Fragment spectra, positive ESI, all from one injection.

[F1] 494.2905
70.0656 7 C4H8N+
72.0813 5 C4H10N+
84.0810 4
86.0966 18 C5H12N+
104.1072 14 C5H14NO+
110.0714 4
116.0709 4
120.0808 5 C8H10N+
125.0000 4 C2H6O4P+
156.0765 3
162.0921 7 C10H12NO+
184.0735 100 C5H15NO4P+
185.0770 5
206.0813 19 C11H12NO3+
Composition C23H45NO8P+; not identified further. Likely class: Glycerophospholipids. Estimated probability 0.99. Retention time: 185 s.

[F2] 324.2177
81.0702 33 C6H9+
86.0967 100 C5H12N+
91.0544 28 C7H7+
105.0702 37 C8H9+
131.0857 32 C10H11+ (C8H19NO4 lost)
132.1021 66 C6H14NO2+ (C12H16O2 lost)
133.1013 98
147.1169 42 C11H15+ (C7H15NO4 lost)
151.1121 37 C10H15O+ (C8H15NO3 lost)
168.1022 32 C9H14NO2+ (C9H16O2 lost)
175.1121 35 C12H15O+ (C6H15NO3 lost)
193.1222 31 C12H17O2+ (C6H13NO2 lost)
289.1794 32 C18H25O3+ (H2O + NH3 lost)
324.2175 32 C18H30NO4+ (precursor)
Composition C18H30NO4+; not identified further. Estimated probability 1.00. Retention time: 170 s.

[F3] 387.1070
137.0598 48 C8H9O2+
149.0600 26 C9H9O2+
150.0679 32 C9H10O2+•
153.0550 27 C8H9O3+
193.0497 78 C10H9O4+ (C10H10O4 lost)
201.0547 100 C12H9O3+ (C8H10O5 lost)
237.0916 25 C16H13O2+ (C4H6O6 lost)
245.0438 30 C13H9O5+ (C7H10O3 lost)
265.0858 70 C17H13O3+ (C3H6O5 lost)
293.0805 70 C18H13O4+ (C2H6O4 lost)
307.0962 91 C19H15O4+ (CH4O4 lost)
323.0911 43 C19H15O5+ (CH2O2 + H2O lost)
325.1072 87 C19H17O5+ (CH2O3 lost)
351.0866 88 C20H15O6+ (2 H2O lost)
Composition C20H19O8+; not identified further. Estimated probability 1.00. Retention time: 198 s.

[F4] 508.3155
81.0702 33 C6H9+
93.0701 32 C7H9+
95.0857 36 C7H11+
107.0858 50 C8H11+
109.1015 27 C8H13+
119.0858 30 C9H11+
121.1012 31
145.1014 28 C11H13+
147.1169 28 C11H15+
159.1171 31 C12H15+
195.1381 35 C12H19O2+
206.0816 52 C11H12NO3+
275.2006 100 C18H27O2+
293.2103 26
Composition C24H46NO10+; not identified further. Estimated probability 0.97. Retention time: 199 s.

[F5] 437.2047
70.0656 7 C4H8N+
72.0813 7 C4H10N+
81.0702 5 C6H9+
84.0810 12 C5H10N+
86.0966 11 C5H12N+
95.0856 5 C7H11+
109.1015 5 C8H13+
110.0712 5
116.0707 5 C5H10NO2+
149.0238 5 C8H5O3+
180.1024 7 C10H14NO2+
204.1017 5 C12H14NO2+
291.1959 5 C18H27O3+ (C5H3N2NaO2 lost)
437.2059 100 C23H30N2NaO5+ (precursor)
Ion C23H30N2NaO5+, likely [M+Na]+ of C23H30N2O5; structure open. This ion alone may not settle the call. Estimated probability 0.93. Retention time: 169 s.

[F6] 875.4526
70.0655 19 C4H8N+
72.0812 100 C4H10N+
86.0966 14 C5H12N+
120.0810 36 C8H10N+
187.1079 43 C8H15N2O3+
219.1498 19 C13H19N2O+
231.0613 22 C8H11N2O6+
247.1441 18 C14H19N2O2+
300.1914 9 C14H26N3O4+
302.1340 10 C12H20N3O6+
330.1297 48
477.1992 13
478.2016 5
576.2668 13
Ion C41H63N8O13+, likely [M+H]+ of C41H62N8O13; structure open. Likely class: Polypeptides. Estimated probability 0.94. Retention time: 181 s.

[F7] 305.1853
67.0547 6 C5H7+
81.0701 6 C6H9+
93.0700 5 C7H9+
95.0858 10 C7H11+
108.0811 7 C7H10N+ (C10H15NO3 lost)
109.1014 5 C8H13+ (C9H12N2O3 lost)
124.0758 9 C7H10NO+ (C10H15NO2 lost)
138.0914 14 C8H12NO+ (C9H13NO2 lost)
166.0866 26 C9H12NO2+ (C8H13NO lost)
173.1178 7 C9H17O3+ (C8H8N2 lost)
180.1022 100 C10H14NO2+ (C7H11NO lost)
181.1057 15
245.1654 13 C15H21N2O+ (C2H4O2 lost)
305.1856 13 C17H25N2O3+ (precursor)
Composition C17H25N2O3+; not identified further. Estimated probability 0.98. Retention time: 175 s.

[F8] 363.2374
79.0545 31 C6H7+
81.0701 50 C6H9+
93.0701 32 C7H9+
107.0857 37 C8H11+
121.1013 53
135.1170 75 C10H15+
148.0758 47
166.0864 54
175.1120 49 C12H15O+ (C6H20O6 lost)
194.0814 31
195.1382 71 C12H19O2+ (C6H16O5 lost)
273.1851 75 C18H25O2+ (H10O5 lost)
291.1957 100 C18H27O3+ (H8O4 lost)
309.2059 55 C18H29O4+ (3 H2O lost)
Ion C18H35O7+, likely [M+H]+ of C18H34O7; structure open. Estimated probability 0.97. Retention time: 185 s.

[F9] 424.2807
69.0703 7 C5H9+
70.0655 6 C4H8N+
72.0813 7 C4H10N+
81.0702 8 C6H9+
84.0810 8 C5H10N+
86.0966 8 C5H12N+
95.0857 9 C7H11+
107.0856 8 C8H11+
110.0715 41 C5H8N3+
112.0510 16 C4H6N3O+
119.0858 6 C9H11+
156.0771 25 C6H10N3O2+
378.2747 15 C21H36N3O3+ (CH2O2 lost)
424.2810 100 C22H38N3O5+ (precursor)
C22H38N3O5+ fits the precursor and fragments; [M+H]+ of C22H37N3O5. Structure not assigned. Retention time: 192 s.

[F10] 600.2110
70.0655 36
72.0812 34
81.0338 10 C5H5O+
84.0812 21
86.0966 52
116.0708 69
137.0599 100 C8H9O2+
149.0598 25 C9H9O2+
161.0597 9 C10H9O2+
177.0556 12 C10H9O3+
195.0665 10 C10H11O4+
411.1089 38 C22H19O8+ (C8H15NO4 lost)
458.1716 9
547.1605 33 C30H27O10+ (2 H2O + NH3 lost)
Composition C30H34NO12+; not identified further. Estimated probability 0.94. Retention time: 200 s.

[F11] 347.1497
95.0858 24 C7H11+
107.0857 28 C8H11+
199.1117 24 C14H15O+ (C5H8O5 lost)
201.0914 27 C13H13O2+ (C6H10O4 lost)
227.1066 23 C15H15O2+ (C4H8O4 lost)
227.1429 24 C16H19O+ (C3H4O5 lost)
245.1176 90 C15H17O3+ (C4H6O3 lost)
255.1380 29 C17H19O2+ (C2H4O4 lost)
273.1127 37 C16H17O4+ (C3H6O2 lost)
273.1488 100 C17H21O3+ (C2H2O3 lost)
274.1520 21
291.1230 28 C16H19O5+ (C3H4O lost)
301.1426 43 C18H21O4+ (CH2O2 lost)
329.2116 23
Composition C19H23O6+; not identified further. Estimated probability 1.00. Retention time: 197 s.

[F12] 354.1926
81.0702 46 C6H9+
84.0812 33 C5H10N+
86.0967 89 C5H12N+
95.0856 46 C7H11+
107.0857 31 C8H11+
109.1014 45 C8H13+
121.1013 42
123.1172 36 C9H15+
135.0804 39 C9H11O+
163.0752 28 C10H11O2+ (C8H17NO4 lost)
181.0865 32 C10H13O3+ (C8H15NO3 lost)
205.0862 100 C12H13O3+ (C6H15NO3 lost)
290.1749 78 C17H24NO3+ (CH2O2 + H2O lost)
308.1858 33 C17H26NO4+ (CH2O2 lost)
Ion C18H28NO6+, likely [M+H]+ of C18H27NO6; structure open. Likely class: Carboxylic acids and derivatives. Estimated probability 0.91. Retention time: 181 s.
Ranked candidates for C18H27NO6 [M+H]+: 0.48 CCC(C)C(NC(=O)CC1CCC(=O)C1CC=CCC(=O)O)C(=O)O; 0.52 not listed

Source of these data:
Organism: Mus musculus
MS platform: Q Exactive
Strain: C57BL/6N
Material: feces
Method: C18 UHPLC, Q Exactive, positive mode
Data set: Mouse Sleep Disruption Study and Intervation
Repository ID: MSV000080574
